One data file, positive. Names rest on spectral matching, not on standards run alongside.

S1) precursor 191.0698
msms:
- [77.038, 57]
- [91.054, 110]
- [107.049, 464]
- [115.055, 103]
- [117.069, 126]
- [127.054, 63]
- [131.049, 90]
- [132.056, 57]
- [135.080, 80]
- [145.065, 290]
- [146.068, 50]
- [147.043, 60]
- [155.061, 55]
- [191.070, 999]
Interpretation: C11H11O3+; most likely C11H10O3 as [M+H]+. No structure assigned. Confidence 0.83. Eluted at 406 s.
Peak assignments: 191.070 C11H11O3+ precursor; 147.043 C9H7O2+ (loss of C2H4O); 145.065 C10H9O+ (loss of CH2O2); 135.080 C9H11O+ (loss of C2O2); 131.049 C9H7O+ (loss of C2H4O2); 127.054 C10H7+ (loss of CH2O2 + H2O); 117.069 C9H9+ (loss of C2H2O3); 115.055 C9H7+ (loss of C2H4O3); 107.049 C7H7O+ (loss of C4H4O2); 91.054 C7H7+; 77.038 C6H5+

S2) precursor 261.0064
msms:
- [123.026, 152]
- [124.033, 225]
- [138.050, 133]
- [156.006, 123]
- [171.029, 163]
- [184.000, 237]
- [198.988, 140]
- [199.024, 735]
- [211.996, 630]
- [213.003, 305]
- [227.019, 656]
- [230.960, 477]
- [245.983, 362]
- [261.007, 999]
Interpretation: Ion formula C10H13O2S3+; adduct and structure open. Confidence 1.00. Eluted at 433 s.
Peak assignments: 261.007 C10H13O2S3+ precursor; 230.960 C8H7O2S3+ (loss of C2H6); 227.019 C10H11O2S2+ (loss of H2S); 213.003 C9H9O2S2+ (loss of CH4S); 199.024 C9H11OS2+ (loss of CH2OS); 198.988 C8H7O2S2+ (loss of C2H6S); 171.029 C8H11S2+ (loss of C2H2O2S); 123.026 C7H7S+

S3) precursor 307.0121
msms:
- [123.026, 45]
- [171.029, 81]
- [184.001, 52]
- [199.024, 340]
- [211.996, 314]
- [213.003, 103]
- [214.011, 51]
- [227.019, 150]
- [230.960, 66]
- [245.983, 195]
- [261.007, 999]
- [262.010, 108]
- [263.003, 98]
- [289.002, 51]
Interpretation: Level 2: C11H14O4S3 | [M+H]+ | c1(SC)c(O)c(CC(=O)O)c(SC)c(O)c1SC. Eluted at 435 s.
Peak assignments: 289.002 C11H13O3S3+ (loss of H2O); 261.007 C10H13O2S3+ (loss of CH2O2); 230.960 C8H7O2S3+ (loss of C3H8O2); 227.019 C10H11O2S2+ (loss of CH4O2S); 213.003 C9H9O2S2+ (loss of C2H6O2S); 199.024 C9H11OS2+; 171.029 C8H11S2+

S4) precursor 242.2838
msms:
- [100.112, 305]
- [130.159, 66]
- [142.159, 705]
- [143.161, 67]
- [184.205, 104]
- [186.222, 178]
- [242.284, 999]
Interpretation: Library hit: Tetrabutylammonium; C16H36N; [M]+; CCCC[N+](CCCC)(CCCC)CCCC. Eluted at 536 s.
Peak assignments: 242.284 C16H36N+ precursor; 186.222 C12H28N+ (loss of C4H8); 184.205 C12H26N+ (loss of C4H10); 142.159 C9H20N+; 130.159 C8H20N+; 100.112 C6H14N+

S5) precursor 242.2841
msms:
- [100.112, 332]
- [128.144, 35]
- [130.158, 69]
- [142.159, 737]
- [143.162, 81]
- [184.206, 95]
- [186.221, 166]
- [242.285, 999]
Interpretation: [M]+, C16H36N, CCCC[N+](CCCC)(CCCC)CCCC, Tetrabutylammonium [level 2]. Eluted at 1211 s.
Peak assignments: 242.285 C16H36N+ precursor; 186.221 C12H28N+ (loss of C4H8); 184.206 C12H26N+ (loss of C4H10); 142.159 C9H20N+; 130.158 C8H20N+; 128.144 C8H18N+; 100.112 C6H14N+

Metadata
Organisms in the study include: Burkholderia cenocepacia J2315, Burkholderia cenocepacia K56-2Valvano
Mass spectrometer: impact II
Method: positive mode, impact II
Data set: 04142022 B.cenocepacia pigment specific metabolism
